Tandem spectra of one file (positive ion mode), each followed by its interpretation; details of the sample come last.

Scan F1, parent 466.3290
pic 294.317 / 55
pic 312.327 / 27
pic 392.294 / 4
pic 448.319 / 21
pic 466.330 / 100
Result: C23H49NO6P+; most likely C23H48NO6P as [M+H]+. No structure assigned. Likely class: Glycerophospholipids. tR 9.4 min.
Peak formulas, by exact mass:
  294.317 C20H40N+
  312.327 C20H42NO+
  392.294 C20H43NO4P+ (C3H6O2 lost)
  448.319 C23H47NO5P+ (H2O lost)
  466.330 precursor

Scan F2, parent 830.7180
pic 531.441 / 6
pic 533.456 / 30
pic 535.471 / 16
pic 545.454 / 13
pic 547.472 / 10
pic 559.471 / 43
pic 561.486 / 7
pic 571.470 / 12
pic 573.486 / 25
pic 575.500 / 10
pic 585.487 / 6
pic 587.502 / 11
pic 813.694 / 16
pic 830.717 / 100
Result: Level 3: TG 49:4 | C52H92O6 | [M+NH4]+. Sum composition; the individual chains are not resolved. tR 9.9 min.
Peak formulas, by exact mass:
  531.441 C34H59O4+
  533.456 C34H61O4+
  535.471 C34H63O4+
  547.472 C35H63O4+
  559.471 C36H63O4+
  561.486 C36H65O4+
  571.470 C37H63O4+
  573.486 C37H65O4+
  585.487 C38H65O4+
  587.502 C38H67O4+
  813.694 C52H93O6+ (NH3 lost)
  830.717 precursor

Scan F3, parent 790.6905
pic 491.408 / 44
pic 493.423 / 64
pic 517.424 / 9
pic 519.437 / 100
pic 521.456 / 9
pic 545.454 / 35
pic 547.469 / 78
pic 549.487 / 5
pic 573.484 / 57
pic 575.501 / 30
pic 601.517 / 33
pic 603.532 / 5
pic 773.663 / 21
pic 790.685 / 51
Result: triacylglycerol; TG 46:3; C49H88O6; [M+NH4]+. Only the total of carbons and double bonds is known. tR 9.7 min.
Peak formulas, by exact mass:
  491.408 C31H55O4+
  517.424 C33H57O4+
  521.456 C33H61O4+
  545.454 C35H61O4+
  549.487 C35H65O4+
  575.501 C37H67O4+
  601.517 C39H69O4+
  773.663 C49H89O6+ (NH3 lost)
  790.685 precursor

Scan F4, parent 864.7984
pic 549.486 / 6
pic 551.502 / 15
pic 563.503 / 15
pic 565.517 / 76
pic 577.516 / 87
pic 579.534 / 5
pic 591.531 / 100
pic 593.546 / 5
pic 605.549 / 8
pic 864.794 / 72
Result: Lipid: TG 51:1 (C54H102O6, [M+NH4]+). Sum composition; the individual chains are not resolved. tR 10.8 min.
Peak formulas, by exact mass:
  549.486 C35H65O4+
  551.502 C35H67O4+
  563.503 C36H67O4+
  565.517 C36H69O4+
  579.534 C37H71O4+
  605.549 C39H73O4+
  864.794 precursor

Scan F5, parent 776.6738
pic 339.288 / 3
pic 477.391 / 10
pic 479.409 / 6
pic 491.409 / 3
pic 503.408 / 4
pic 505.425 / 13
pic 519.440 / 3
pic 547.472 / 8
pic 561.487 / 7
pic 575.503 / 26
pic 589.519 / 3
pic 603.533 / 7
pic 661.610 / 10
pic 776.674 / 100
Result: Level 3: TG 45:3 | C48H86O6 | [M+NH4]+. Sum composition; the individual chains are not resolved. tR 9.6 min.
Peak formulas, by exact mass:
  339.288 C21H39O3+
  479.409 C30H55O4+
  491.409 C31H55O4+
  503.408 C32H55O4+
  505.425 C32H57O4+
  519.440 C33H59O4+
  547.472 C35H63O4+
  561.487 C36H65O4+
  575.503 C37H67O4+
  589.519 C38H69O4+
  603.533 C39H71O4+
  661.610 C43H81O4+
  776.674 precursor

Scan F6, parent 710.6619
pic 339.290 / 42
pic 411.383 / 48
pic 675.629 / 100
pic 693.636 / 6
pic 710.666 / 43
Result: Lipid: DG 18:1_23:0 (C44H84O5, [M+NH4]+). Chain lengths come from the fragments; sn-positions and double-bond positions are open. tR 9.6 min.
Peak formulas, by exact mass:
  339.290 C21H39O3+
  411.383 C26H51O3+
  675.629 C44H83O4+ (H2O + NH3 lost)
  710.666 precursor

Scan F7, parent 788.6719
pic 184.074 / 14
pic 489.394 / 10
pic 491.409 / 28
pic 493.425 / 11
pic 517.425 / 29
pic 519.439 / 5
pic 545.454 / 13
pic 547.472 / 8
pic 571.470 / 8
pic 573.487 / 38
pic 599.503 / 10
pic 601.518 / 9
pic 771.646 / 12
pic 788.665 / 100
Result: [M+NH4]+ of TG 46:4, C49H86O6 (rule-based lipid annotation). Sum composition; the individual chains are not resolved. tR 9.4 min.
Peak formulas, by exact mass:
  489.394 C31H53O4+
  491.409 C31H55O4+
  493.425 C31H57O4+
  517.425 C33H57O4+
  519.439 C33H59O4+
  545.454 C35H61O4+
  547.472 C35H63O4+
  571.470 C37H63O4+
  573.487 C37H65O4+
  599.503 C39H67O4+
  601.518 C39H69O4+

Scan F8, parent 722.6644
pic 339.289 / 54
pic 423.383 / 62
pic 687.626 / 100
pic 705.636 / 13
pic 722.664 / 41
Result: DG 18:1_24:1, C45H84O5, [M+NH4]+; diacylglycerol by its class-specific fragments. Double-bond positions are not determined. tR 9.4 min.
Peak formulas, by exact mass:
  339.289 C21H39O3+
  423.383 C27H51O3+
  687.626 C45H83O4+ (H2O + NH3 lost)
  722.664 precursor

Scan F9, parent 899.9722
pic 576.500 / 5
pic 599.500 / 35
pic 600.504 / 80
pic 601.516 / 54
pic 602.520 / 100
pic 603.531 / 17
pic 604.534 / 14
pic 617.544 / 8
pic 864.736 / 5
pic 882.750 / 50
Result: Unassigned. tR 10.8 min.

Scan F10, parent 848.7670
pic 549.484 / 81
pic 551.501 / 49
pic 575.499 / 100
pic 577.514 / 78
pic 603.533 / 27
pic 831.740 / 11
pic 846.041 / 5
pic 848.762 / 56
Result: triacylglycerol; TG 50:2; C53H98O6; [M+NH4]+. tR 10.4 min.
Peak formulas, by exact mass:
  551.501 C35H67O4+
  603.533 C39H71O4+

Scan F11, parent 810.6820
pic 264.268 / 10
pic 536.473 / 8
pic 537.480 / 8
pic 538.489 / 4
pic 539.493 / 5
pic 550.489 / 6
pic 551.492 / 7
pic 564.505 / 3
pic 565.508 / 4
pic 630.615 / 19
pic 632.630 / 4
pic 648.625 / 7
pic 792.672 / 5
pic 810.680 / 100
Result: Lipid: HexCer 18:1;O2/24:1 (C48H91NO8, [M+H]+). Double-bond positions are not determined. tR 10.2 min.
Peak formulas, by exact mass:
  264.268 C18H34N+
  536.473 C33H62NO4+
  550.489 C34H64NO4+
  630.615 C46H78+•
  632.630 C46H80+•
  648.625 C46H80O+•
  792.672 C48H90NO7+ (H2O lost)
  810.680 precursor

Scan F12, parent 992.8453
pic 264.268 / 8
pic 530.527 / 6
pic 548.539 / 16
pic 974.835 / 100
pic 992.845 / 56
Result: C60H114NO9+; most likely C60H113NO9 as [M+H]+. No structure assigned. Likely class: Sphingolipids. tR 9.4 min.
Peak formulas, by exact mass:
  264.268 C18H34N+
  548.539 C36H70NO2+
  974.835 C60H112NO8+ (H2O lost)
  992.845 precursor
Possible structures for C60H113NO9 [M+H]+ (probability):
  CCCCCCCCC=CCCCCCCCC(=O)OCC1OC(OCC(NC(=O)CCCCCCCCCCCCCCCCC)C(O)C=CCCCCCCCCCCCCC)C(O)C(O)C1O (in silico), p=0.09
  CCCCCCC=CCCCCCCCCCC(=O)OC1C(OCC(NC(=O)CCCCCCCCCCCCCCCCC)C(O)C=CCCCCCCCCCCCCC)OC(CO)C(O)C1O (in silico), p=0.06
  none of these, p=0.85

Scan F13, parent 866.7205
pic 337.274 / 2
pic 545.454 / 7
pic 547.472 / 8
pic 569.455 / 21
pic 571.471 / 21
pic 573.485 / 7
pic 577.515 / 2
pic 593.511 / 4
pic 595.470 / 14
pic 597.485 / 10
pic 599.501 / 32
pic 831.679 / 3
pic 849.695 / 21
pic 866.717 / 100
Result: Lipid: TG 52:7 (C55H92O6, [M+NH4]+). tR 9.7 min.
Peak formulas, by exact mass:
  337.274 C21H37O3+
  545.454 C35H61O4+
  547.472 C35H63O4+
  569.455 C37H61O4+
  571.471 C37H63O4+
  593.511 C37H69O5+
  595.470 C39H63O4+
  597.485 C39H65O4+
  599.501 C39H67O4+
  849.695 C55H93O6+ (NH3 lost)
  866.717 precursor

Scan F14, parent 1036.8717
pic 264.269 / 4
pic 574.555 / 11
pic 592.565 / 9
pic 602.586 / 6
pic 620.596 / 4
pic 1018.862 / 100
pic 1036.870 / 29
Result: C62H118NO10+; most likely C62H117NO10 as [M+H]+. No structure assigned. tR 9.6 min.
Peak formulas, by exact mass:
  264.269 C18H34N+
  574.555 C38H72NO2+
  592.565 C38H74NO3+
  602.586 C40H76NO2+
  620.596 C40H78NO3+
  1018.862 C62H116NO9+ (H2O lost)
  1036.870 precursor
Possible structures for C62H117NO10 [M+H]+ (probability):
  CCCCCCC=CCCCCCCCCCC(=O)OC1C(OCC(NC(=O)C(O)CCCCCCCCCCCCCCCCCC)C(O)C=CCCCCCCCCCCCCC)OC(CO)C(O)C1O, p=0.30
  CCCCCCC=CCCCCCCCCCC(=O)OC1C(OCC(NC(=O)C(O)CCCCCCCCCCCCCCCCCCCC)C(O)C=CCCCCCCCCCCC)OC(CO)C(O)C1O, p=0.05
  none of these, p=0.65

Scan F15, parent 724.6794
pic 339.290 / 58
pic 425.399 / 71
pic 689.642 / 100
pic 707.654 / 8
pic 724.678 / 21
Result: DG 18:1_24:0, C45H86O5, [M+NH4]+; diacylglycerol by its class-specific fragments. tR 9.7 min.
Peak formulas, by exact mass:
  339.290 C21H39O3+
  425.399 C27H53O3+
  689.642 C45H85O4+ (H2O + NH3 lost)
  707.654 C45H87O5+ (NH3 lost)
  724.678 precursor

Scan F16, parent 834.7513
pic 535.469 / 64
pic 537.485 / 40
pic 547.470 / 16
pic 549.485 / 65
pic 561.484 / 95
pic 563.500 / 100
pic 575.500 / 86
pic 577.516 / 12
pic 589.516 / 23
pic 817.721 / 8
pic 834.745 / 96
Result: Level 3: TG 49:2 | C52H96O6 | [M+NH4]+. Only the total of carbons and double bonds is known. tR 10.3 min.

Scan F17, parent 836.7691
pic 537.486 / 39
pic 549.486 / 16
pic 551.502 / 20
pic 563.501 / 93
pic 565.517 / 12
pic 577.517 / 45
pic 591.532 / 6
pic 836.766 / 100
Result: triacylglycerol; TG 49:1; C52H98O6; [M+NH4]+. Sum composition; the individual chains are not resolved. tR 10.5 min.
Peak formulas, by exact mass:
  537.486 C34H65O4+
  549.486 C35H65O4+
  551.502 C35H67O4+
  563.501 C36H67O4+
  565.517 C36H69O4+
  577.517 C37H69O4+
  591.532 C38H71O4+
  836.766 precursor

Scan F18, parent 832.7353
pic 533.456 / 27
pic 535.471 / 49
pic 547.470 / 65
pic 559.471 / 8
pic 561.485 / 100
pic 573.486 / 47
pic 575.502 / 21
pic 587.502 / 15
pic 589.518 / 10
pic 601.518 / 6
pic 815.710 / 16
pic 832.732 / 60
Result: triacylglycerol; TG 49:3; C52H94O6; [M+NH4]+. tR 10.0 min.
Peak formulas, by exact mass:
  533.456 C34H61O4+
  535.471 C34H63O4+
  547.470 C35H63O4+
  559.471 C36H63O4+
  573.486 C37H65O4+
  575.502 C37H67O4+
  587.502 C38H67O4+
  589.518 C38H69O4+
  601.518 C39H69O4+
  815.710 C52H95O6+ (NH3 lost)
  832.732 precursor

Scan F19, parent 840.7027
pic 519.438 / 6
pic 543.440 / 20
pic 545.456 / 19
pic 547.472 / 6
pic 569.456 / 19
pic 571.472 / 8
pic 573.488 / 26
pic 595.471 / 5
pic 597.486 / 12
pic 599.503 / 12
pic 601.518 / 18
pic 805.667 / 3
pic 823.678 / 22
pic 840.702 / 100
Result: [M+NH4]+ of TG 50:6, C53H90O6 (rule-based lipid annotation). Sum composition; the individual chains are not resolved. tR 9.6 min.
Peak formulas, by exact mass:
  543.440 C35H59O4+
  545.456 C35H61O4+
  547.472 C35H63O4+
  569.456 C37H61O4+
  571.472 C37H63O4+
  573.488 C37H65O4+
  595.471 C39H63O4+
  597.486 C39H65O4+
  599.503 C39H67O4+
  601.518 C39H69O4+
  823.678 C53H91O6+ (NH3 lost)
  840.702 precursor

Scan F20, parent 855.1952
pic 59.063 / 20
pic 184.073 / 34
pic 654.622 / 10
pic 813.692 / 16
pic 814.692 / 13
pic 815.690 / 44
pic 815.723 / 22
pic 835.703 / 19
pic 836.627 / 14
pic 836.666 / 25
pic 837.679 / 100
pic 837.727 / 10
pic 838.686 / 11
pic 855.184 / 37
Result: Unassigned. tR 9.5 min.

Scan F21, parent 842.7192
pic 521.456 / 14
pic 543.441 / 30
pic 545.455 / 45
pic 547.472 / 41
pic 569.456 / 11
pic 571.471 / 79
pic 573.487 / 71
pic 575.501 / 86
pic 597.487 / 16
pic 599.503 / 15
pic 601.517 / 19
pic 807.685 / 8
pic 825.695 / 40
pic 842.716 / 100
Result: Lipid: TG 50:5 (C53H92O6, [M+NH4]+). Only the total of carbons and double bonds is known. tR 9.9 min.
Peak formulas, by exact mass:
  521.456 C33H61O4+
  543.441 C35H59O4+
  545.455 C35H61O4+
  547.472 C35H63O4+
  569.456 C37H61O4+
  571.471 C37H63O4+
  573.487 C37H65O4+
  575.501 C37H67O4+
  597.487 C39H65O4+
  599.503 C39H67O4+
  601.517 C39H69O4+
  807.685 C53H91O5+ (H2O + NH3 lost)
  825.695 C53H93O6+ (NH3 lost)
  842.716 precursor

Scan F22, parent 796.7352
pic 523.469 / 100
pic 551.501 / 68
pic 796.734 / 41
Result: [M+NH4]+ of TG 46:0, C49H94O6 (rule-based lipid annotation). Sum composition; the individual chains are not resolved. tR 10.3 min.
Peak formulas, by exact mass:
  551.501 C35H67O4+
  796.734 precursor

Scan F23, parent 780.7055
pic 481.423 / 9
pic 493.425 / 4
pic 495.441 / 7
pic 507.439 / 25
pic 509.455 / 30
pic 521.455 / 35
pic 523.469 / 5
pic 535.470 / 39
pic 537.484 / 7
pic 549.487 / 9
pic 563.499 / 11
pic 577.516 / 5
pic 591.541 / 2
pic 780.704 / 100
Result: Level 3: TG 45:1 | C48H90O6 | [M+NH4]+. tR 10.0 min.
Peak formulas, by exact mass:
  481.423 C30H57O4+
  493.425 C31H57O4+
  495.441 C31H59O4+
  509.455 C32H61O4+
  521.455 C33H61O4+
  535.470 C34H63O4+
  549.487 C35H65O4+
  780.704 precursor

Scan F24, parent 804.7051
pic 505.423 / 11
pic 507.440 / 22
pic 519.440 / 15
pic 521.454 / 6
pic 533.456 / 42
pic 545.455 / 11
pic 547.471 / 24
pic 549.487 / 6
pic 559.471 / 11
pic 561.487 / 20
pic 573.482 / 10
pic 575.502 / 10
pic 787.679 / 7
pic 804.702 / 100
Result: Level 3: TG 47:3 | C50H90O6 | [M+NH4]+. Sum composition; the individual chains are not resolved. tR 9.8 min.
Peak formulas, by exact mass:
  505.423 C32H57O4+
  507.440 C32H59O4+
  519.440 C33H59O4+
  533.456 C34H61O4+
  545.455 C35H61O4+
  547.471 C35H63O4+
  549.487 C35H65O4+
  559.471 C36H63O4+
  561.487 C36H65O4+
  575.502 C37H67O4+
  787.679 C50H91O6+ (NH3 lost)
  804.702 precursor

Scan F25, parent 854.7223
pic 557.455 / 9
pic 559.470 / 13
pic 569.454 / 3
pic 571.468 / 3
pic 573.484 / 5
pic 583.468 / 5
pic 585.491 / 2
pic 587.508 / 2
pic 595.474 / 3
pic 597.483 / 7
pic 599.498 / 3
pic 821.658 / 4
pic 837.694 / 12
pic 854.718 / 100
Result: Level 3: TG 51:6 | C54H92O6 | [M+NH4]+. Sum composition; the individual chains are not resolved. tR 9.7 min.
Peak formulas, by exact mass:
  557.455 C36H61O4+
  559.470 C36H63O4+
  569.454 C37H61O4+
  585.491 C38H65O4+
  587.508 C38H67O4+
  595.474 C39H63O4+
  837.694 C54H93O6+ (NH3 lost)
  854.718 precursor

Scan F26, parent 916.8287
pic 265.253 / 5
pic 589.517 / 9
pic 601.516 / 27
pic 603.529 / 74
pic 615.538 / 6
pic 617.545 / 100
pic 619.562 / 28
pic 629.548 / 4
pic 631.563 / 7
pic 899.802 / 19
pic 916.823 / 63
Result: [M+NH4]+ of TG 55:3, C58H106O6 (rule-based lipid annotation). Sum composition; the individual chains are not resolved. tR 10.8 min.
Peak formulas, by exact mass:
  265.253 C18H33O+
  589.517 C38H69O4+
  615.538 C40H71O4+
  629.548 C41H73O4+
  631.563 C41H75O4+

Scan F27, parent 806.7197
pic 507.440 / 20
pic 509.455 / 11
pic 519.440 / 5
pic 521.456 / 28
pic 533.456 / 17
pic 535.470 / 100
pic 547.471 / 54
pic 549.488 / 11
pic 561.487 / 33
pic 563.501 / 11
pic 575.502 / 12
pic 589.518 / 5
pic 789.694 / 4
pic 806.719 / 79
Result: triacylglycerol; TG 47:2; C50H92O6; [M+NH4]+. tR 10.0 min.
Peak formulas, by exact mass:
  507.440 C32H59O4+
  509.455 C32H61O4+
  519.440 C33H59O4+
  521.456 C33H61O4+
  533.456 C34H61O4+
  535.470 C34H63O4+
  547.471 C35H63O4+
  549.488 C35H65O4+
  561.487 C36H65O4+
  563.501 C36H67O4+
  575.502 C37H67O4+
  589.518 C38H69O4+
  789.694 C50H93O6+ (NH3 lost)
  806.719 precursor

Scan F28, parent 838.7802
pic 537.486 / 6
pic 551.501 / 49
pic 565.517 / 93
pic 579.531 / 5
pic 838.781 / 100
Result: triacylglycerol; TG 49:0; C52H100O6; [M+NH4]+. Sum composition; the individual chains are not resolved. tR 10.7 min.
Peak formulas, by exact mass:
  537.486 C34H65O4+
  565.517 C36H69O4+
  838.781 precursor

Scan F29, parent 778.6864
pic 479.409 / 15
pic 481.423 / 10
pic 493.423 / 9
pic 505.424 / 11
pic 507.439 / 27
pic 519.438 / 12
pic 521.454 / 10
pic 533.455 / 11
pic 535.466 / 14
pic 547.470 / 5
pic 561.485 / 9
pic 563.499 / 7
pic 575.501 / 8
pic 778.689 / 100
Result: Level 3: TG 45:2 | C48H88O6 | [M+NH4]+. Sum composition; the individual chains are not resolved. tR 9.8 min.
Peak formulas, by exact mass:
  479.409 C30H55O4+
  505.424 C32H57O4+
  507.439 C32H59O4+
  533.455 C34H61O4+
  575.501 C37H67O4+
  778.689 precursor

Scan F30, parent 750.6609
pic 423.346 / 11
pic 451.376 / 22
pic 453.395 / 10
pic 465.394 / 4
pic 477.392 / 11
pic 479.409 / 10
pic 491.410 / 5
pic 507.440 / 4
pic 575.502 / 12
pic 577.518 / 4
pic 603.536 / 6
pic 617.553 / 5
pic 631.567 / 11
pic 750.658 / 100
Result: triacylglycerol; TG 43:2; C46H84O6; [M+NH4]+. tR 9.5 min.
Peak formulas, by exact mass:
  423.346 C26H47O4+
  453.395 C28H53O4+
  465.394 C29H53O4+
  477.392 C30H53O4+
  479.409 C30H55O4+
  491.410 C31H55O4+
  507.440 C32H59O4+
  575.502 C37H67O4+
  577.518 C37H69O4+
  603.536 C39H71O4+
  617.553 C40H73O4+
  631.567 C41H75O4+
  750.658 precursor

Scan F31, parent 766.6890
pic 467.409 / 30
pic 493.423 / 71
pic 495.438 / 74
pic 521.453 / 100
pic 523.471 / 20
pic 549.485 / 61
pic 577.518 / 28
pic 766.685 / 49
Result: Lipid: TG 44:1 (C47H88O6, [M+NH4]+). tR 9.8 min.
Peak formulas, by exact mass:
  467.409 C29H55O4+
  493.423 C31H57O4+
  523.471 C33H63O4+
  549.485 C35H65O4+
  577.518 C37H69O4+

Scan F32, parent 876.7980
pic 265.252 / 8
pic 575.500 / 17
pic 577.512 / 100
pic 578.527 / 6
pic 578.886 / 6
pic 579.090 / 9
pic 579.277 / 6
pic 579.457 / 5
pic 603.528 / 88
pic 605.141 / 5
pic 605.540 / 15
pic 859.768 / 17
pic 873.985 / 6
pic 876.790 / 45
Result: Ion formula C55H106NO6+; adduct and structure open. tR 10.6 min.
Peak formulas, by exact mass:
  265.252 C18H33O+
  577.512 C36H67NO4+•
  603.528 C38H69NO4+•
  605.540 C38H71NO4+•

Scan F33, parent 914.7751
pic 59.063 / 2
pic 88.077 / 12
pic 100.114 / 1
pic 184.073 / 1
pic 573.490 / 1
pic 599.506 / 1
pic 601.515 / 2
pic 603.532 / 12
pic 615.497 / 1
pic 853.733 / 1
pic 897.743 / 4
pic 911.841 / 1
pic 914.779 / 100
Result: No confident match or formula. tR 10.0 min.

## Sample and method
Organism: Mus musculus
Method: QTOF positive mode
Material: sciatic nerve
Genotype: wild type
Time: 36 weeks of age
Treatment: control diet
Strain: BTBR
Study: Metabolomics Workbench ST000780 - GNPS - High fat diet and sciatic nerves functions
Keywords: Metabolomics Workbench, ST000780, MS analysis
